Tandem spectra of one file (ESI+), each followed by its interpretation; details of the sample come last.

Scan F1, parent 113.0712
113.071 / 100 precursor; 69.045 / 51 C3H5N2+ (C2H4O lost); 96.081 / 40; 70.066 / 38 C4H8N+ (HNCO lost); 72.081 / 28; 58.066 / 14 C3H8N+ (C2HNO lost); 71.029 / 9; 86.060 / 8 C4H8NO+ (HCN lost); 79.054 / 5; 69.070 / 4; 83.061 / 4 C4H7N2+ (CH2O lost); 71.069 / 4; 56.050 / 4 C3H6N+ (C2H3NO lost); 86.071 / 3; 55.055 / 3 C4H7+ (CH2N2O lost); 96.045 / 3 C5H6NO+ (NH3 lost); 68.050 / 3 C4H6N+ (CH3NO lost); 85.076 / 3 C4H9N2+ (CO lost)
Interpretation: C5H9N2O+; most likely C5H8N2O as [M+H]+. No structure assigned. Retention 6.2 min.
Candidates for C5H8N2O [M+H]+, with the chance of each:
- 46% morpholine-4-carbonitrile, N#CN1CCOCC1
- 8% OCCn1ccnc1
- 3% 2,3,7,7a-tetrahydroimidazo[5,1-b][1,3]oxazole, C1=NCC2OCCN12
- 43% other

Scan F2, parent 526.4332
89.060 / 100; 133.086 / 55; 327.202 / 23 C14H31O8+; 177.112 / 10; 90.063 / 5
Interpretation: C27H60NO8+; most likely C27H56O8 as [M+NH4]+. No structure assigned. Retention 6.2 min.
Candidates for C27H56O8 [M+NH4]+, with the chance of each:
- 19% CCCCCCCCCCCCCOCCOCCOCCOCCOCCOCCOCCO
- 10% CCCCCCCCCCCC(C)OCCOCCOCCOCCOCCOCCOCCO (in silico)
- 71% other

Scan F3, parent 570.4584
89.060 / 100 C4H9O2+; 133.086 / 61 C6H13O3+; 177.113 / 14 C8H17O4+; 371.228 / 13 C16H35O9+; 134.090 / 4
Interpretation: C29H64NO9+; most likely C29H60O9 as [M+NH4]+. No structure assigned. Likely class: Organooxygen compounds. Retention 6.2 min.
Candidates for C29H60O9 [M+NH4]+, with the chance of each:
- 26% CCCCCCCCCCCC(C)OCCOCCOCCOCCOCCOCCOCCOCCO
- 14% CCCCCCCCCCCCCOCCOCCOCCOCCOCCOCCOCCOCCO
- 4% CCCCCCCCCCC(CC)OCCOCCOCCOCCOCCOCCOCCOCCO (in silico)
- 3% CCCCCCC(CCCCCC)OCCOCCOCCOCCOCCOCCOCCOCCO (in silico)
- 53% other

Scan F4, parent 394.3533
195.123 / 100 C8H19O5+; 89.060 / 97; 133.086 / 54; 196.127 / 9; 177.112 / 8; 151.097 / 7 C6H15O4+; 107.070 / 7 C4H11O3+; 90.063 / 4
Interpretation: C21H48NO5+; most likely C21H44O5 as [M+NH4]+. No structure assigned. Retention 6.3 min.
Candidates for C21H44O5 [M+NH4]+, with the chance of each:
- 13% 2-[2-[2-(2-tridecoxyethoxy)ethoxy]ethoxy]ethanol, CCCCCCCCCCCCCOCCOCCOCCOCCO
- 6% 2-[2-[2-(2-tridecan-7-yloxyethoxy)ethoxy]ethoxy]ethanol, CCCCCCC(CCCCCC)OCCOCCOCCOCCO
- 4% CCCCCCCCCCCC(C)OCCOCCOCCOCCO (in silico)
- 77% other

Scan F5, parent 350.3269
151.097 / 100 C6H15O4+; 89.060 / 74; 90.977 / 17; 133.086 / 12; 57.070 / 7 C4H9+; 71.086 / 6 C5H11+; 85.101 / 6 C6H13+; 109.101 / 5 C8H13+; 107.070 / 5 C4H11O3+; 152.100 / 4
Interpretation: C19H44NO4+; most likely C19H40O4 as [M+NH4]+. No structure assigned. Retention 6.3 min.
Candidates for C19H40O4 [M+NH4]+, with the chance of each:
- 50% 2-[2-(2-tridecoxyethoxy)ethoxy]ethanol, CCCCCCCCCCCCCOCCOCCOCCO
- 9% 2-[2-(2-tridecan-2-yloxyethoxy)ethoxy]ethanol, CCCCCCCCCCCC(C)OCCOCCOCCO
- 41% other

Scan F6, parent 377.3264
89.060 / 100; 195.123 / 51 C8H19O5+; 133.086 / 47; 90.977 / 17; 151.097 / 16 C6H15O4+; 106.951 / 8; 107.071 / 7 C4H11O3+; 196.127 / 6; 177.113 / 6; 158.965 / 5
Interpretation: C21H45O5+; most likely C21H44O5 as [M+H]+. No structure assigned. Retention 6.3 min.
Candidates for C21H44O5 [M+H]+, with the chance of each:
- 46% 2-[2-[2-(2-tridecoxyethoxy)ethoxy]ethoxy]ethanol, CCCCCCCCCCCCCOCCOCCOCCOCCO
- 3% 2-[2-[2-[2-(11-methyldodecoxy)ethoxy]ethoxy]ethoxy]ethanol, CC(C)CCCCCCCCCCOCCOCCOCCOCCO
- 51% other

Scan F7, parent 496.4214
89.060 / 100; 133.086 / 55; 283.175 / 40 C12H27O7+; 177.113 / 15; 284.179 / 5; 90.063 / 4
Interpretation: C26H58NO7+; most likely C26H54O7 as [M+NH4]+. No structure assigned. Retention 6.6 min.
Candidates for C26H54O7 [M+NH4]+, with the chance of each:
- 30% 3,6,9,12,15,18-Hexaoxadotriacontan-1-ol, CCCCCCCCCCCCCCOCCOCCOCCOCCOCCOCCO
- 7% CCCCCCCCCCCCC(C)OCCOCCOCCOCCOCCOCCO (in silico)
- 63% other

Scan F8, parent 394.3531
195.123 / 100 C8H19O5+; 89.060 / 96; 133.086 / 35; 90.977 / 20; 151.097 / 13 C6H15O4+; 196.127 / 11; 177.113 / 9; 107.070 / 9 C4H11O3+; 81.049 / 7; 164.020 / 7; 109.046 / 6; 57.071 / 6 C4H9+; 199.160 / 6; 80.948 / 6; 180.826 / 6; 121.154 / 6; 122.999 / 6; 70.007 / 5
Interpretation: C21H48NO5+; most likely C21H44O5 as [M+NH4]+. No structure assigned. Retention 6.7 min.
Candidates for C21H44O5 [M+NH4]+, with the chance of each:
- 13% 2-[2-[2-(2-tridecoxyethoxy)ethoxy]ethoxy]ethanol, CCCCCCCCCCCCCOCCOCCOCCOCCO
- 6% 2-[2-[2-(2-tridecan-7-yloxyethoxy)ethoxy]ethoxy]ethanol, CCCCCCC(CCCCCC)OCCOCCOCCOCCO
- 4% CCCCCCCCCCCC(C)OCCOCCOCCOCCO (in silico)
- 77% other

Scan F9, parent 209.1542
81.070 / 100 C6H9+; 95.086 / 82 C7H11+; 173.133 / 55 C13H17+ (2 H2O lost); 168.077 / 44; 67.055 / 40 C5H7+; 107.086 / 35 C8H11+; 209.154 / 34 precursor; 59.037 / 30; 93.070 / 27 C7H9+; 131.086 / 26 C10H11+ (C3H10O2 lost); 114.092 / 26; 149.133 / 20 C11H17+ (C2H4O2 lost); 191.143 / 19 C13H19O+ (H2O lost); 79.055 / 17 C6H7+; 72.045 / 17; 109.101 / 15 C8H13+; 121.101 / 15 C9H13+ (C4H8O2 lost); 90.977 / 14
Interpretation: Ion formula C13H21O2+; adduct and structure open. Retention 6.9 min.

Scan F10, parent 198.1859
198.186 / 100 precursor; 163.148 / 92 C12H19+ (H2O + NH3 lost); 83.086 / 75 C6H11+; 128.107 / 71 C7H14NO+ (C5H10 lost); 90.977 / 70; 100.076 / 63 C5H10NO+ (C7H14 lost); 97.101 / 61 C7H13+; 170.178 / 56; 81.070 / 52 C6H9+; 181.159 / 47 C12H21O+ (NH3 lost); 86.060 / 45 C4H8NO+; 114.092 / 44 C6H12NO+ (C6H12 lost); 69.070 / 43 C5H9+; 172.076 / 42; 107.086 / 40 C8H11+ (C4H13NO lost); 62.982 / 38; 156.138 / 38 C9H18NO+ (C3H6 lost); 141.139 / 36
Interpretation: Ion formula C12H24NO+; adduct and structure open. May be an in-source fragment. Retention 6.9 min.

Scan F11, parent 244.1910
81.070 / 100 C6H9+; 226.180 / 75 C13H24NO2+ (H2O lost); 163.148 / 60 C12H19+ (CH7NO3 lost); 95.086 / 60 C7H11+; 209.154 / 54 C13H21O2+ (H2O + NH3 lost); 107.086 / 49 C8H11+; 107.967 / 43; 173.133 / 42 C13H17+ (H9NO3 lost); 67.055 / 37 C5H7+; 83.086 / 36 C6H11+; 121.102 / 34 C9H13+; 133.102 / 33; 97.101 / 31 C7H13+; 93.070 / 31 C7H9+; 131.086 / 27 C10H11+; 79.054 / 27 C6H7+; 162.907 / 24; 55.055 / 23 C4H7+
Interpretation: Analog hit: Brassylic acid | O=C(O)CCCCCCCCCCCC(=O)O | [M+H]+ | delta -0.9840 | +HN -O. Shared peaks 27, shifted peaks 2. Formula C13H25NO3, [M+H]+. The link is tentative. Retention 6.9 min.

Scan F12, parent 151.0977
151.098 / 100 precursor; 111.079 / 81; 110.072 / 68 C5H8N3+ (C2H3N lost); 134.072 / 32 C7H8N3+ (NH3 lost); 89.060 / 30; 124.088 / 25 C6H10N3+ (HCN lost); 111.092 / 22 C6H11N2+ (CN2 lost); 109.077 / 19 C6H9N2+ (CH2N2 lost); 83.061 / 19 C4H7N2+ (C3H4N2 lost); 70.066 / 17 C4H8N+ (C3H3N3 lost); 69.045 / 15 C3H5N2+ (C4H6N2 lost); 112.087 / 14 C5H10N3+ (C2HN lost); 82.065 / 11 C5H8N+ (C2H3N3 lost); 122.072 / 10 C6H8N3+ (CH3N lost); 107.061 / 10 C6H7N2+ (CH4N2 lost); 93.045 / 9 C5H5N2+ (C2H6N2 lost); 97.076 / 9 C5H9N2+ (C2H2N2 lost); 108.056 / 9 C5H6N3+ (C2H5N lost)
Interpretation: Ion formula C7H11N4+; adduct and structure open. Retention 6.9 min.

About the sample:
Mass spectrometer: Q Exactive
Study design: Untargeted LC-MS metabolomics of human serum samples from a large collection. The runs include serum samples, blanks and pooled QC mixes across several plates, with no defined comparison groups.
Run type: blank
Dataset: U19 T1000 Serum Untargeted Metabolomics
MassIVE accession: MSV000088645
